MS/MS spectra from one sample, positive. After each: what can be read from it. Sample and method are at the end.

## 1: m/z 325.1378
84.044 10 C4H6NO+
124.075 6 C7H10NO+
136.075 41 C8H10NO+
137.059 20 C8H9O2+
179.069 39 C10H11O3+
196.096 41 C10H14NO3+
247.108 7
262.106 15 C14H16NO4+ (loss of CH5NO2)
265.117 8 C13H17N2O4+ (loss of C2H4O2)
275.101 9 C14H15N2O4+ (loss of CH6O2)
279.132 9 C14H19N2O4+ (loss of CH2O2)
280.118 6
281.149 7 C14H21N2O4+ (loss of CO2)
293.112 19 C14H17N2O5+ (loss of CH4O)
307.127 35 C15H19N2O5+ (loss of H2O)
307.170 17
308.110 19 C15H18NO6+ (loss of NH3)
325.138 100 precursor
ID: Ion C15H21N2O6+, likely [M+H]+ of C15H20N2O6; structure open. Likely class: Carboxylic acids and derivatives. Eluted at 2.9 min.
Ranked candidates for C15H20N2O6 [M+H]+: 19% COC(=O)C(Cc1ccc(O)cc1)NC(=O)CCC(N)C(=O)O (in silico) | 81% not listed

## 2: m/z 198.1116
86.096 4 C5H12N+
99.044 17 C5H7O2+ (loss of C5H9NO)
105.033 3 C7H5O+ (loss of C3H11NO2)
110.060 3 C6H8NO+ (loss of C4H8O2)
112.075 6 C6H10NO+ (loss of C4H6O2)
124.075 14 C7H10NO+ (loss of C3H6O2)
135.080 5 C9H11O+ (loss of CH5NO2)
138.054 4 C7H8NO2+ (loss of C3H8O)
138.091 24 C8H12NO+ (loss of C2H4O2)
139.075 5 C8H11O2+ (loss of C2H5NO)
156.101 5 C8H14NO2+ (loss of C2H2O)
163.074 4 C10H11O2+ (loss of H2O + NH3)
166.085 57 C9H12NO2+ (loss of CH4O)
166.122 9
170.092 3
180.101 7 C10H14NO2+ (loss of H2O)
181.085 6 C10H13O3+ (loss of NH3)
198.112 100 precursor
ID: Ion formula C10H16NO3+; adduct and structure open. Eluted at 2.9 min.

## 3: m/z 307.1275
104.026 3 C7H4O+•
110.059 2 C6H8NO+
136.075 2 C8H10NO+
215.081 3 C12H11N2O2+ (loss of C3H8O3)
229.098 3
231.112 2 C13H15N2O2+ (loss of C2H4O3)
245.127 11 C14H17N2O2+ (loss of CH2O3)
247.106 3 C13H15N2O3+ (loss of C2H4O2)
257.091 10 C14H13N2O3+ (loss of CH6O2)
261.121 5
263.138 4 C14H19N2O3+ (loss of CO2)
271.105 4 C15H15N2O3+ (loss of 2 H2O)
275.101 13 C14H15N2O4+ (loss of CH4O)
275.136 2
289.116 26 C15H17N2O4+ (loss of H2O)
289.153 8
290.102 2 C15H16NO5+ (loss of NH3)
307.127 100 precursor
ID: Ion formula C15H19N2O5+; adduct and structure open. Possibly an in-source product of scan 1. Eluted at 2.9 min.

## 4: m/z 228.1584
102.054 3 C4H8NO2+
105.069 3 C8H9+
119.085 15 C9H11+
122.096 4 C8H12N+
124.075 3 C7H10NO+
133.101 11 C10H13+ (loss of C2H9NO3)
136.111 27 C9H14N+ (loss of C3H8O3)
154.122 23 C9H16NO+ (loss of C3H6O2)
156.101 9 C8H14NO2+ (loss of C4H8O)
168.064 3
168.101 6 C9H14NO2+ (loss of C3H8O)
178.122 4 C11H16NO+ (loss of CH6O2)
182.116 3 C10H16NO2+ (loss of C2H6O)
192.174 3
196.059 4
210.148 20 C12H20NO2+ (loss of H2O)
210.184 9
228.158 100 precursor
ID: Ion C12H22NO3+, likely [M+H]+ of C12H21NO3; structure open. Eluted at 2.9 min.

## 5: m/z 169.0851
67.054 5 C5H7+
71.049 8 C4H7O+ (loss of C5H6O2)
81.069 19 C6H9+ (loss of C3H4O3)
83.049 6 C5H7O+ (loss of C4H6O2)
85.064 7 C5H9O+ (loss of C4H4O2)
95.049 6 C6H7O+ (loss of C3H6O2)
95.085 10 C7H11+ (loss of C2H2O3)
99.044 12 C5H7O2+ (loss of C4H6O)
109.028 7 C6H5O2+ (loss of C3H8O)
109.064 27 C7H9O+ (loss of C2H4O2)
111.043 8 C6H7O2+ (loss of C3H6O)
113.023 6 C5H5O3+ (loss of C4H8)
123.080 28 C8H11O+ (loss of CH2O2)
123.116 5
127.075 100 C7H11O2+ (loss of C2H2O)
141.090 29 C8H13O2+ (loss of CO)
151.075 34 C9H11O2+ (loss of H2O)
169.085 62 precursor
ID: Ion formula C9H13O3+; adduct and structure open. Eluted at 3.0 min.

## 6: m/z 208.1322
69.070 3 C5H9+
86.096 21 C5H12N+
91.054 4 C7H7+
134.096 2 C9H12N+ (loss of C3H6O2)
148.075 3 C9H10NO+ (loss of C3H8O)
148.111 7 C10H14N+ (loss of C2H4O2)
149.059 3 C9H9O2+ (loss of C3H9N)
162.054 3
162.090 4 C10H12NO+ (loss of C2H6O)
162.127 3 C11H16N+ (loss of CH2O2)
163.074 2 C10H11O2+ (loss of C2H7N)
172.107 4
176.070 5
176.106 12 C11H14NO+ (loss of CH4O)
180.101 4 C10H14NO2+ (loss of C2H4)
190.085 8
190.122 20 C12H16NO+ (loss of H2O)
208.132 100 precursor
ID: Ion formula C12H18NO2+; adduct and structure open. Eluted at 3.0 min.

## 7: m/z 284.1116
60.044 16 C2H6NO+
89.059 6 C4H9O2+
107.085 10 C8H11+
117.054 6 C5H9O3+
133.085 4 C6H13O3+
151.075 9 C9H11O2+
192.101 19 C11H14NO2+ (loss of C2H4O4)
206.080 4 C11H12NO3+ (loss of C2H6O3)
210.148 5
220.095 7 C12H14NO3+ (loss of CH2O2 + H2O)
224.090 5 C11H14NO4+ (loss of C2H4O2)
238.106 21 C12H16NO4+ (loss of CH2O2)
252.084 4
266.101 100 C13H16NO5+ (loss of H2O)
266.135 5
266.174 9
284.111 35 precursor
ID: Ion C13H18NO6+, likely [M+H]+ of C13H17NO6; structure open. Eluted at 3.0 min.

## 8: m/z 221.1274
101.059 4 C5H9O2+
175.122 4 C11H15N2+ (loss of CH2O2)
189.102 12 C11H13N2O+ (loss of CH4O)
203.117 75 C12H15N2O+ (loss of H2O)
204.101 4 C12H14NO2+ (loss of NH3)
221.128 100 precursor
ID: Ion formula C12H17N2O2+; adduct and structure open. Eluted at 3.0 min.

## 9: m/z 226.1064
62.060 87 C2H8NO+
124.075 4 C7H10NO+
137.059 62 C8H9O2+ (loss of C3H7NO2)
138.091 4 C8H12NO+ (loss of C3H4O3)
138.127 5 C9H16N+ (loss of C2O4)
165.054 4 C9H9O3+ (loss of C2H7NO)
166.048 4 C8H8NO3+ (loss of C3H8O)
166.085 9 C9H12NO2+ (loss of C2H4O2)
166.122 6
180.101 9 C10H14NO2+ (loss of CH2O2)
184.133 4
194.044 7
194.080 7 C10H12NO3+ (loss of CH4O)
208.096 78 C11H14NO3+ (loss of H2O)
208.132 6
208.167 4
209.080 11 C11H13O4+ (loss of NH3)
226.105 100 precursor
ID: Ion C11H16NO4+, likely [M+H]+ of C11H15NO4; structure open. Eluted at 3.0 min.

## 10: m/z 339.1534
114.091 7 C6H12NO+
123.080 3 C8H11O+
222.097 4 C8H16NO6+
234.111 3 C13H16NO3+
247.105 4
261.121 6 C14H17N2O3+ (loss of C2H6O3)
275.099 5
279.132 5 C14H19N2O4+ (loss of C2H4O2)
289.117 8 C15H17N2O4+ (loss of CH6O2)
293.148 4 C15H21N2O4+ (loss of CH2O2)
294.132 3 C15H20NO5+ (loss of CH3NO)
303.130 6
307.091 3
307.127 26 C15H19N2O5+ (loss of CH4O)
321.104 8
321.143 27 C16H21N2O5+ (loss of H2O)
322.129 7
339.154 100 precursor
ID: Ion formula C16H23N2O6+; adduct and structure open. Eluted at 3.0 min.

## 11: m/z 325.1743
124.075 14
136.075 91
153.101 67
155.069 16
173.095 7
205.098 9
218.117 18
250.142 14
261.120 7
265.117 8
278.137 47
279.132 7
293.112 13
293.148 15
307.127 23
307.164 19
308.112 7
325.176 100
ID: Unknown. Eluted at 3.0 min.

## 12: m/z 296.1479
74.023 6 C2H4NO2+
83.049 10 C5H7O+
111.043 15 C6H7O2+
132.080 3 C9H10N+
149.095 11 C10H13O+
165.090 13 C10H13O2+
178.085 3 C10H12NO2+
191.106 8 C12H15O2+
192.101 7 C11H14NO2+
208.132 8 C12H18NO2+ (loss of C3H4O3)
223.131 3 C13H19O3+ (loss of C2H3NO2)
229.070 12
238.106 9 C12H16NO4+ (loss of C3H6O)
250.142 22 C14H20NO3+ (loss of CH2O2)
278.101 6
278.138 8 C15H20NO4+ (loss of H2O)
278.174 3
296.148 100 precursor
ID: Ion C15H22NO5+, likely [M+H]+ of C15H21NO5; structure open. Eluted at 3.0 min.

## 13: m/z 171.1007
95.049 100 C6H7O+ (loss of C3H8O2)
111.043 9 C6H7O2+ (loss of C3H8O)
153.054 12
153.090 6 C9H13O2+ (loss of H2O)
ID: Ion formula C9H15O3+; adduct and structure open. Eluted at 3.0 min.

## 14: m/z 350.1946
70.065 2 C4H8N+
96.080 2 C6H10N+
120.080 38 C8H10N+
121.064 2 C8H9O+
163.075 2 C10H11O2+
180.101 33 C10H14NO2+
304.153 2 C17H22NO4+ (loss of C2H6O)
332.111 3
332.146 3
332.184 2 C19H26NO4+ (loss of H2O)
333.144 3
350.195 100 precursor
ID: Ion C19H28NO5+, likely [M+H]+ of C19H27NO5; structure open. Likely class: Carboxylic acids and derivatives. Eluted at 3.0 min.
Ranked candidates for C19H27NO5 [M+H]+: 7% O=C(O)CCCCCCCCC(=O)NC(Cc1ccccc1)C(=O)O (in silico) | 5% COC(=O)C(Cc1ccccc1)NC(=O)CCCCCCCC(=O)O (in silico) | 88% not listed

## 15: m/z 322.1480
84.044 5 C4H6NO+
96.044 4 C5H6NO+
98.060 7 C5H8NO+
126.054 26 C6H8NO2+
138.054 100 C7H8NO2+
144.065 22 C6H10NO3+
148.111 5 C10H14N+
164.142 5 C11H18N+
168.065 27 C8H10NO3+
186.075 23 C8H12NO4+
290.123 9 C12H20NO7+ (loss of CH4O)
304.117 5
ID: Ion C13H24NO8+, likely [M+H]+ of C13H23NO8; structure open. Likely class: Organooxygen compounds. Eluted at 3.0 min.
Ranked candidates for C13H23NO8 [M+H]+: 30% COC(=O)C(C)OC1C(O)C(CO)OC(OC)C1NC(C)=O | 3% CC(=O)NC1C(OCCCCC(=O)O)OC(CO)C(O)C1O | 67% not listed

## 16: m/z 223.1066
59.049 22 C3H7O+
88.039 24 C3H6NO2+
89.059 50
94.065 33 C6H8N+
102.054 27 C4H8NO2+
113.023 46 C5H5O3+
118.064 19 C8H8N+
120.044 14 C7H6NO+
136.075 100 C8H10NO+ (loss of C3H5NO2)
146.059 45 C9H8NO+ (loss of C2H7NO2)
163.086 11 C9H11N2O+ (loss of C2H4O2)
164.070 15 C9H10NO2+ (loss of C2H5NO)
174.054 33 C10H8NO2+ (loss of CH7NO)
191.117 8
205.105 10
205.133 18
206.080 34 C11H12NO3+ (loss of NH3)
223.110 35
ID: Ion C11H15N2O3+, likely [M+H]+ of C11H14N2O3; structure open. Likely class: Organooxygen compounds. Eluted at 3.1 min.
Ranked candidates for C11H14N2O3 [M+H]+: 22% methyl 2-amino-4-(2-aminophenyl)-4-oxobutanoate, COC(=O)C(N)CC(=O)c1ccccc1N (in silico) | 78% not listed

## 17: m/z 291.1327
101.059 2 C5H9O2+
109.064 2 C7H9O+
113.059 2 C6H9O2+
121.064 3 C8H9O+
124.075 2 C7H10NO+
169.085 2 C9H13O3+
217.096 3 C12H13N2O2+ (loss of C3H6O2)
231.114 5
245.130 5
246.111 5 C14H16NO3+ (loss of CH3NO)
248.101 2
259.107 8 C14H15N2O3+ (loss of CH4O)
273.084 2
273.122 12 C15H17N2O3+ (loss of H2O)
273.158 7
274.105 9 C15H16NO4+ (loss of NH3)
276.109 2
291.133 100 precursor
ID: Ion formula C15H19N2O4+; adduct and structure open. Eluted at 3.1 min.

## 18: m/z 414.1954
83.049 9 C5H7O+
87.044 6 C4H7O2+
99.044 27 C5H7O2+
111.043 18 C6H7O2+
125.059 8 C7H9O2+
127.038 28 C6H7O3+
141.054 8 C7H9O3+
143.070 6 C7H11O3+
145.049 10 C6H9O4+
155.033 21 C7H7O4+
169.049 100 C8H9O4+
173.044 9 C7H9O5+
187.059 44 C8H11O5+
205.070 10 C8H13O6+
361.127 6
379.096 7
379.141 8
397.103 5
ID: Ion C16H32NO11+, likely [M+NH4]+ of C16H28O11; structure open. Likely class: Organooxygen compounds. Eluted at 3.1 min.

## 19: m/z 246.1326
71.049 10 C4H7O+
85.028 19 C4H5O2+
95.049 27 C6H7O+
99.044 21 C5H7O2+
110.060 14
111.043 9 C6H7O2+
126.054 21
128.070 10
131.070 10 C6H11O3+
151.075 100 C9H11O2+ (loss of C2H9NO3)
153.054 24 C8H9O3+ (loss of C3H11NO2)
164.070 9 C9H10NO2+ (loss of C2H10O3)
169.049 22 C8H9O4+ (loss of C3H11NO)
200.106 15
211.095 73 C11H15O4+ (loss of H2O + NH3)
214.106 18 C10H16NO4+ (loss of CH4O)
228.101 44
229.106 9
ID: Ion formula C11H20NO5+; adduct and structure open. Eluted at 3.1 min.

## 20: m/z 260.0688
59.060 4 C2H7N2+
95.060 31 C5H7N2+
102.054 7 C4H8NO2+
109.075 6 C6H9N2+
111.055 21 C5H7N2O+
112.111 3 C7H14N+
135.078 3
136.086 3 C7H10N3+
152.081 10 C7H10N3O+
154.085 2
186.112 7
196.107 3 C9H14N3O2+ (loss of O2S)
200.048 61 C7H10N3O2S+ (loss of C2H4O2)
225.110 3
228.133 3
232.073 3 C8H14N3O3S+ (loss of CO)
260.069 100 precursor
ID: Ion C9H14N3O4S+, likely [M+H]+ of C9H13N3O4S; structure open. Likely class: Carboxylic acids and derivatives. Eluted at 3.1 min.

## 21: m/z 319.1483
84.044 38 C4H6NO+
98.060 72 C5H8NO+
116.070 26 C5H10NO2+
144.065 43 C6H10NO3+
158.080 6 C7H12NO3+
159.064 4 C7H11O4+
176.091 19 C7H14NO4+
195.076 12
227.102 10 C10H15N2O4+ (loss of C3H8O3)
241.117 26 C11H17N2O4+ (loss of C2H6O3)
255.096 24 C11H15N2O5+ (loss of C2H8O2)
259.105 5
269.112 19 C12H17N2O5+ (loss of CH6O2)
273.117 5
275.138 6
287.124 7
301.139 100 C13H21N2O6+ (loss of H2O)
ID: Ion C13H23N2O7+, likely [M+H]+ of C13H22N2O7; structure open. Likely class: Carboxylic acids and derivatives. Eluted at 3.1 min.
Ranked candidates for C13H22N2O7 [M+H]+: 27% COC(=O)CCC(N)C(=O)NC(CCC(=O)OC)C(=O)OC | 6% COC(=O)CCC(NC(=O)CCC(N)C(=O)OC)C(=O)OC | 67% not listed

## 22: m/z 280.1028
113.023 10 C5H5O3+
136.061 30 C5H6N5+
188.056 72 C8H6N5O+ (loss of C3H8O3)
206.066 12 C8H8N5O2+ (loss of C3H6O2)
220.082 41 C9H10N5O2+ (loss of C2H4O2)
248.075 13
280.102 100 precursor
ID: Ion C11H14N5O4+, likely [M+H]+ of C11H13N5O4; structure open. Likely class: Carboxylic acids and derivatives. Eluted at 3.1 min.
Ranked candidates for C11H13N5O4 [M+H]+: 17% COC(=O)CC(Nc1ncnc2nc[nH]c12)C(=O)OC (in silico) | 83% not listed

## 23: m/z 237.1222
71.049 2 C4H7O+
87.044 2 C4H7O2+
99.044 2 C5H7O2+
120.080 1 C8H10N+
149.059 1 C9H9O2+ (loss of C3H8N2O)
163.086 4 C9H11N2O+ (loss of C3H6O2)
177.102 4 C10H13N2O+ (loss of C2H4O2)
178.085 2 C10H12NO2+ (loss of C2H5NO)
191.068 2
191.106 1
192.100 1 C11H14NO2+ (loss of CH3NO)
205.097 6 C11H13N2O2+ (loss of CH4O)
205.132 4
219.114 2
219.148 2
220.096 2 C12H14NO3+ (loss of NH3)
220.131 2
237.123 100 precursor
ID: Tentative composition C12H17N2O3+. Eluted at 3.1 min.

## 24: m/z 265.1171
72.080 1 C4H10N+
136.075 1 C8H10NO+
154.085 1 C8H12NO2+
159.079 1 C11H11O+
204.101 2 C12H14NO2+ (loss of CH3NO2)
205.100 1
207.075 1 C10H11N2O3+ (loss of C3H6O)
219.099 1
220.096 1 C12H14NO3+ (loss of CH3NO)
220.132 1
229.134 2
233.092 3
233.127 3
247.106 18 C13H15N2O3+ (loss of H2O)
247.143 5
248.089 2 C13H14NO4+ (loss of NH3)
248.128 2
265.117 100 precursor
ID: Ion formula C13H17N2O4+; adduct and structure open. Eluted at 3.1 min.

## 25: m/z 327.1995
89.059 100 C4H9O2+
133.085 50 C6H13O3+
177.111 10 C8H17O4+
327.198 10 precursor
ID: Ion formula C14H31O8+; adduct and structure open. Likely class: Organooxygen compounds. Eluted at 3.1 min.

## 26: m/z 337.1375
205.121 3 C13H17O2+
259.108 4
260.090 3 C14H14NO4+ (loss of C2H7NO2)
263.100 5
274.106 2 C15H16NO4+ (loss of CH5NO2)
275.138 4 C15H19N2O3+ (loss of CH2O3)
277.116 6
287.101 38 C15H15N2O4+ (loss of CH6O2)
291.130 6
292.117 3 C15H18NO5+ (loss of CH3NO)
293.148 3 C15H21N2O4+ (loss of CO2)
301.111 3
305.112 44 C15H17N2O5+ (loss of CH4O)
305.147 6
319.126 18
319.164 5
320.112 7 C16H18NO6+ (loss of NH3)
337.137 100 precursor
ID: Ion formula C16H21N2O6+; adduct and structure open. Eluted at 3.1 min.

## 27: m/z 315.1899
112.039 2 C5H6NO2+
133.064 2 C9H9O+
138.054 1 C7H8NO2+
151.075 2 C9H11O2+
161.059 1 C10H9O2+
176.106 3
194.117 5 C11H16NO2+
200.114 2
204.101 2 C12H14NO2+
222.111 5 C12H16NO3+ (loss of C3H11NO2)
226.142 4 C12H20NO3+ (loss of C3H7NO2)
236.127 3 C13H18NO3+ (loss of C2H9NO2)
254.137 16 C13H20NO4+ (loss of C2H7NO)
283.164 6 C14H23N2O4+ (loss of CH4O)
287.195 2 C14H27N2O4+ (loss of CO)
297.146 1
297.179 7 C15H25N2O4+ (loss of H2O)
315.191 100 precursor
ID: Formula C15H26N2O5 ([M+H]+), rings plus double bonds: 4. No structure assigned. Eluted at 3.1 min.

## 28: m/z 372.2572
70.065 9
86.096 8
89.059 100 C4H9O2+
133.085 89 C6H13O3+
177.111 29 C8H17O4+
198.112 13 C10H16NO3+
215.138 13
231.100 8
291.084 9
291.121 15
309.098 11
309.131 10
319.116 13
327.199 79 C14H31O8+ (loss of C2H7N)
337.089 17
337.127 23
355.099 8
355.138 20
ID: Ion C16H38NO8+, likely [M+NH4]+ of C16H34O8; structure open. Likely class: Organooxygen compounds. Eluted at 3.1 min.
Ranked candidates for C16H34O8 [M+NH4]+: 20% CCOCCOCCOCCOCCOCCOCCOCCO | 80% not listed

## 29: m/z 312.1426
74.023 12 C2H4NO2+
80.049 6 C5H6N+
88.039 8 C3H6NO2+
95.085 10 C7H11+
101.059 7 C5H9O2+
126.054 6 C6H8NO2+
133.100 6 C10H13+
161.095 13 C11H13O+
175.111 6 C12H15O+
191.106 6 C12H15O2+
193.121 12 C12H17O2+
203.106 7 C13H15O2+
220.132 11 C13H18NO2+ (loss of C2H4O4)
248.127 16 C14H18NO3+ (loss of CH2O2 + H2O)
266.137 61 C14H20NO4+ (loss of CH2O2)
294.096 10
294.133 16 C15H20NO5+ (loss of H2O)
312.143 100 precursor
ID: Ion C15H22NO6+, likely [M+H]+ of C15H21NO6; structure open. Eluted at 3.2 min.
Ranked candidates for C15H21NO6 [M+H]+: 40% Domoic acid, CC(=CC=CC(C)C(=O)O)C1CNC(C(=O)O)C1CC(=O)O | 60% not listed

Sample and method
Source given for the study: environmental samples
Preparation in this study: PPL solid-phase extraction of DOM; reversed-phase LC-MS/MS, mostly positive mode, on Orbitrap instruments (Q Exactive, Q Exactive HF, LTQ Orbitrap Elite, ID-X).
Method: laboratory 30
Material: algae extract 5% in marine DOM
Extract: PPL solid-phase extraction
Study: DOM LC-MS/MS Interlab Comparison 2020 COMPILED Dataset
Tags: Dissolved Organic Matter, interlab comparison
